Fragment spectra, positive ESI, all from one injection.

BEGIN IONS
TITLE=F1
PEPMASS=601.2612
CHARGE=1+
558.868 6
476.569 5
395.137 4
310.141 6
293.113 25 C14H17N2O5+
292.129 38 C14H18N3O4+
247.108 7 C13H15N2O3+
192.836 5
185.925 5
182.082 8 C9H12NO3+
181.097 10 C9H13N2O2+
147.044 5 C9H7O2+
136.076 100 C8H10NO+
112.853 5
101.071 7 C4H9N2O+
84.045 8 C4H6NO+
70.066 8 C4H8N+
END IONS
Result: Ion C28H37N6O9+, likely [M+H]+ of C28H36N6O9; structure open. Likely class: Polypeptides. Observed at 1.2 min.
Ranked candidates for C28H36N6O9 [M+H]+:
- NC(=O)CCC(NC(=O)C(N)Cc1ccc(O)cc1)C(=O)NC(CCC(N)=O)C(=O)NC(Cc1ccc(O)cc1)C(=O)O (in silico): 0.22
- not listed: 0.78

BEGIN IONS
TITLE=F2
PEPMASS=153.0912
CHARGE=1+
153.091 100 C9H13O2+ precursor
136.112 7
135.090 6
135.080 41 C9H11O+ (H2O lost)
125.096 7 C8H13O+ (CO lost)
125.060 6 C7H9O2+ (C2H4 lost)
111.968 8
111.081 32 C7H11O+ (C2H2O lost)
111.044 29 C6H7O2+ (C3H6 lost)
109.065 13 C7H9O+ (C2H4O lost)
108.080 7
107.086 48 C8H11+ (CH2O2 lost)
97.852 6
95.049 8 C6H7O+ (C3H6O lost)
93.070 76 C7H9+ (C2H4O2 lost)
91.054 9 C7H7+ (C2H6O2 lost)
82.065 5
81.070 7 C6H9+ (C3H4O2 lost)
79.054 28 C6H7+ (C3H6O2 lost)
73.107 5
69.034 5 C4H5O+ (C5H8O lost)
67.055 9 C5H7+ (C4H6O2 lost)
61.986 5
55.018 7 C3H3O+ (C6H10O lost)
END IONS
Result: Composition C9H13O2+; not identified further. Observed at 1.9 min.

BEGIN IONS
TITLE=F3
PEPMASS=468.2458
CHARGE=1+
286.149 6
275.816 6
229.155 100 C11H21N2O3+
214.945 5
153.923 5
149.126 5
139.885 5
129.066 10 C5H9N2O2+
100.048 5
84.045 5 C4H6NO+
70.066 85 C4H8N+
69.881 4
END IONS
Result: Ion C21H34N5O7+, likely [M+H]+ of C21H33N5O7; structure open. Observed at 1.6 min.
Ranked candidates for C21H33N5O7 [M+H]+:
- CC(C)CC(NC(=O)C1CCCN1C(=O)C(CCC(N)=O)NC(=O)C1CCC(=O)N1)C(=O)O: 0.20
- CCC(C)C(NC(=O)C1CCCN1C(=O)C(CCC(N)=O)NC(=O)C1CCC(=O)N1)C(=O)O (in silico): 0.06
- not listed: 0.74

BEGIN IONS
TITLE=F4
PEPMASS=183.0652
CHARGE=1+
183.065 61 C9H11O4+ precursor
177.957 4
165.091 2
165.055 31 C9H9O3+ (H2O lost)
155.975 7
139.983 2
139.039 100 C7H7O3+ (C2H4O lost)
137.096 2
137.061 3
132.959 2
127.039 24 C6H7O3+ (C3H4O lost)
125.023 26 C6H5O3+ (C3H6O lost)
123.080 7
123.044 3
113.964 2
102.948 3
99.044 3
98.061 2
97.029 2
95.049 2
END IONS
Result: Ion C9H11O4+, likely [M+H]+ of C9H10O4; structure open. Observed at 1.9 min.
Ranked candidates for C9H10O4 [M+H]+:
- 2-(hydroxymethyl)-2,3-dihydro-1,4-benzodioxin-6-ol, OCC1COc2cc(O)ccc2O1: 0.04
- 3-(2,4,6-trihydroxyphenyl)propanal, O=CCCc1c(O)cc(O)cc1O: 0.03
- 3,4-dihydro-2H-chromene-3,5,7-triol, Oc1cc(O)c2c(c1)OCC(O)C2: 0.03
- not listed: 0.90

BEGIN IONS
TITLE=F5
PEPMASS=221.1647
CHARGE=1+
221.166 72 C13H21N2O+ precursor
204.139 37 C13H18NO+ (NH3 lost)
204.066 8
120.081 16 C8H10N+
103.123 7 C5H15N2+
101.060 4
91.054 23 C7H7+
89.060 22
86.097 100 C5H12N+
84.960 18
69.078 3
69.070 3
END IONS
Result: Ion C13H21N2O+, likely [M+H]+ of C13H20N2O; structure open. Likely class: Benzene and substituted derivatives. Observed at 1.7 min.
Ranked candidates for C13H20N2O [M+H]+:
- N-(5-aminopentyl)-2-phenylacetamide, NCCCCCNC(=O)Cc1ccccc1 (in silico): 0.23
- not listed: 0.77

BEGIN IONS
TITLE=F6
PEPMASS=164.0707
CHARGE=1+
164.070 100 C9H10NO2+ precursor
147.092 5
147.081 7
146.060 9 C9H8NO+ (H2O lost)
146.024 5
141.978 8
140.983 5
139.982 5
137.096 5
137.060 21 C8H9O2+ (HCN lost)
136.076 8 C8H10NO+ (CO lost)
128.846 4
123.080 4
123.044 8 C7H7O2+ (C2H3N lost)
122.060 55 C7H8NO+ (C2H2O lost)
121.064 4 C8H9O+ (HNCO lost)
119.086 4
117.069 4
116.966 8
105.070 3 C8H9+ (CHNO2 lost)
97.065 5 C6H9O+ (C3HNO lost)
95.049 17 C6H7O+ (C3H3NO lost)
91.055 5 C7H7+ (C2H3NO2 lost)
90.962 4
79.054 3 C6H7+ (C3H3NO2 lost)
END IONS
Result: Composition C9H10NO2+; not identified further. Observed at 1.6 min.

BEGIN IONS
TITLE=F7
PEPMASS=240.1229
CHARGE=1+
240.123 100 C12H18NO4+ precursor
181.048 6
159.066 3 C7H11O4+ (C5H7N lost)
126.055 49 C6H8NO2+
117.155 2
108.044 47 C6H6NO+
89.060 5 C4H9O2+
73.065 5 C4H9O+
69.070 3 C5H9+
53.039 2 C4H5+
END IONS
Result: Composition C12H18NO4+; not identified further. Observed at 1.3 min.

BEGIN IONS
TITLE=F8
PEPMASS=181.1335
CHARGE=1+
181.134 23 C10H17N2O+ precursor
176.981 18
170.816 2
164.107 4
164.069 2
163.124 3
163.076 3
161.065 2
153.139 19 C9H17N2+ (CO lost)
139.039 3
138.067 2
137.082 2
136.112 100 C9H14N+ (CH3NO lost)
136.076 5 C8H10NO+ (C2H7N lost)
135.044 2
124.040 3
121.065 3
117.070 3
116.966 3
108.045 3
107.049 3
86.097 30 C5H12N+ (C5H5NO lost)
84.081 9 C5H10N+ (C5H7NO lost)
80.050 16 C5H6N+
END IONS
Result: Ion C10H17N2O+, likely [M+H]+ of C10H16N2O; structure open. Observed at 1.7 min.
Ranked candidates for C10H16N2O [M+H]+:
- NCCCCCn1cccc1C=O (in silico): 0.19
- not listed: 0.81

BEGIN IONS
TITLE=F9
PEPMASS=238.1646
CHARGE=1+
133.086 49 C6H13O3+
89.060 100 C4H9O2+
86.097 6
84.960 28
70.066 6
END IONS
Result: Ion C10H24NO5+, likely [M+NH4]+ of C10H20O5; structure open. Likely class: Organooxygen compounds. Observed at 1.8 min.
Ranked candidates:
- 15-Crown-5, C1COCCOCCOCCOCCO1 as [M+NH4]+: 0.46
- 1,2,5,8,11-pentaoxacyclopentadecane, C1CCOOCCOCCOCCOC1 as [M+NH4]+: 0.07
- 2-[2-[2-[2-(2-aminoethoxy)ethoxy]ethoxy]ethoxy]ethanol, NCCOCCOCCOCCOCCO as [M+H]+: 0.03
- 2-(1,4,7,10-tetraoxacyclododec-2-yl)ethanol, OCCC1COCCOCCOCCO1 as [M+NH4]+: 0.03
- not listed: 0.41

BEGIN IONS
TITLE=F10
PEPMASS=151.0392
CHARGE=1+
151.039 84 C8H7O3+ precursor
141.055 17
132.005 3
128.020 4
123.091 3
123.081 11
123.044 78 C7H7O2+ (CO lost)
122.019 11
109.065 6
109.028 9 C6H5O2+ (C2H2O lost)
105.070 5
105.033 9 C7H5O+ (CH2O2 lost)
95.086 3
95.049 11 C6H7O+ (C2O2 lost)
95.013 100 C5H3O2+ (C3H4O lost)
92.900 5
91.912 3
91.054 4
81.070 2
81.034 3
79.054 13 C6H7+ (C2O3 lost)
67.055 3
55.018 3
53.039 2
END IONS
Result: Composition C8H7O3+; not identified further. Observed at 1.6 min.

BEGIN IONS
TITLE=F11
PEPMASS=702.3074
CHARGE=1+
420.188 8
376.150 6 C18H22N3O6+
292.128 31 C14H18N3O4+
240.097 6
181.097 24 C9H13N2O2+
136.076 100 C8H10NO+
120.066 10 C4H10NO3+
101.071 11 C4H9N2O+
84.045 10 C4H6NO+
50.068 4
END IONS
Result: Ion C32H44N7O11+, likely [M+H]+ of C32H43N7O11; structure open. Likely class: Polypeptides. Observed at 1.2 min.
Ranked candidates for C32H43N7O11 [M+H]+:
- CC(O)C(NC(=O)C(Cc1ccc(O)cc1)NC(=O)C(CCC(N)=O)NC(=O)C(CCC(N)=O)NC(=O)C(N)Cc1ccc(O)cc1)C(=O)O (in silico): 0.22
- not listed: 0.78

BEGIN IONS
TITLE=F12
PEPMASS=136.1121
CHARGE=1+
136.112 100 C9H14N+ precursor
119.049 2
117.960 1
109.065 8
108.081 1 C7H10N+ (C2H4 lost)
108.044 1
94.065 1 C6H8N+ (C3H6 lost)
93.070 2 C7H9+ (C2H5N lost)
91.054 12 C7H7+ (C2H7N lost)
90.948 2
81.070 10 C6H9+ (C3H5N lost)
80.050 8 C5H6N+ (C4H8 lost)
79.054 3 C6H7+ (C3H7N lost)
75.952 1
67.054 1 C5H7+ (C4H7N lost)
56.965 1
55.935 4
53.039 1 C4H5+ (C5H9N lost)
END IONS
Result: Composition C9H14N+; not identified further. Observed at 1.3 min.

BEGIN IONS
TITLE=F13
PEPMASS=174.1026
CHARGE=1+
174.102 100 C10H12N3+ precursor
151.937 4
132.081 5 C9H10N+ (CH2N2 lost)
119.060 3 C7H7N2+ (C3H5N lost)
92.065 3
87.044 4
72.081 3
70.065 12 C4H8N+
60.056 4
56.965 3
END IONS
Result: Ion C10H12N3+, likely [M+H]+ of C10H11N3; structure open. Observed at 1.1 min.
Ranked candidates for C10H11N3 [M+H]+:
- 2-(1,5-dimethylimidazol-2-yl)pyridine, Cc1cnc(-c2ccccn2)n1C: 0.12
- 1-[(Z)-3-phenylprop-2-enylidene]guanidine, N=C(N)N=CC=Cc1ccccc1: 0.06
- 3-(1,5-dimethylimidazol-2-yl)pyridine, Cc1cnc(-c2cccnc2)n1C: 0.05
- not listed: 0.77

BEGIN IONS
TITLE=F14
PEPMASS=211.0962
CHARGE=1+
211.095 29 C11H15O4+ precursor
200.919 7
193.134 63
193.085 100 C11H13O3+ (H2O lost)
165.090 12 C10H13O2+ (CH2O2 lost)
164.070 10
162.068 14 C10H10O2+•
158.174 7
151.076 35 C9H11O2+ (C2H4O2 lost)
149.060 31 C9H9O2+ (C2H6O2 lost)
147.081 9 C10H11O+ (CH2O2 + H2O lost)
137.059 8 C8H9O2+ (C3H6O2 lost)
124.040 8
121.065 7 C8H9O+ (C3H6O3 lost)
111.092 33
95.050 6 C6H7O+
84.960 39
73.020 6
50.069 5
END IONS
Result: Ion C11H15O4+, likely [M+H]+ of C11H14O4; structure open. Observed at 1.7 min.
Ranked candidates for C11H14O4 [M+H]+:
- COc1ccc(CCC(=O)O)cc1OC: 0.44
- not listed: 0.56

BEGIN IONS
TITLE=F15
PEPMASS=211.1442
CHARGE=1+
211.145 100 C11H19N2O2+ precursor
193.930 4
193.134 55 C11H17N2O+ (H2O lost)
193.085 33
193.051 4
165.103 5 C9H13N2O+ (C2H6O lost)
165.090 4
165.055 7
162.067 8
151.076 18 C9H11O2+ (C2H8N2 lost)
149.060 6
135.043 4
124.040 4 C6H6NO2+ (C5H13N lost)
111.092 6 C6H11N2+
110.060 4 C6H8NO+
84.960 17
70.904 3
70.065 3 C4H8N+
END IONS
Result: Composition C11H19N2O2+; not identified further. Observed at 1.7 min.

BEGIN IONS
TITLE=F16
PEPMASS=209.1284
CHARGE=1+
209.129 100 C11H17N2O2+ precursor
203.938 7
192.101 2
192.065 1
191.117 2 C11H15N2O+ (H2O lost)
186.965 8
167.070 1
164.071 2 C9H10NO2+ (C2H7N lost)
163.076 2 C10H11O2+ (CH6N2 lost)
155.081 3 C7H11N2O2+ (C4H6 lost)
149.060 5 C9H9O2+ (C2H8N2 lost)
147.091 5 C9H11N2+ (C2H6O2 lost)
127.086 2 C6H11N2O+ (C5H6O lost)
121.135 1
121.101 1 C9H13+ (C2H4N2O2 lost)
120.082 1 C8H10N+ (C3H7NO2 lost)
110.060 1 C6H8NO+ (C5H9NO lost)
109.076 9 C6H9N2+
106.065 2 C7H8N+
101.060 2 C5H9O2+
96.044 13 C5H6NO+
89.060 8
83.049 2 C5H7O+
82.064 1 C5H8N+
70.065 18 C4H8N+
55.055 2 C4H7+
END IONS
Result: Composition C11H17N2O2+; not identified further. Observed at 1.2 min.

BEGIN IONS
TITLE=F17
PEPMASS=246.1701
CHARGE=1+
246.170 12 C12H24NO4+ precursor
85.029 100 C4H5O2+
84.982 6
75.887 6
END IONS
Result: Composition C12H24NO4+; not identified further. Observed at 1.5 min.

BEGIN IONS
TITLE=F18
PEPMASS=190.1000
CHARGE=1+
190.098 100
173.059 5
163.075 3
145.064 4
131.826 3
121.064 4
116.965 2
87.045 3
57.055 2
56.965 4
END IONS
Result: No confident match or formula. Observed at 1.5 min.

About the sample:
Organism: Homo sapiens
Acquired on: Q Exactive
This injection: material: saliva; time: 16:00 h; extract: 80% methanol
Study: SEED - Saliva Dataset
Tags: saliva, human, SEED
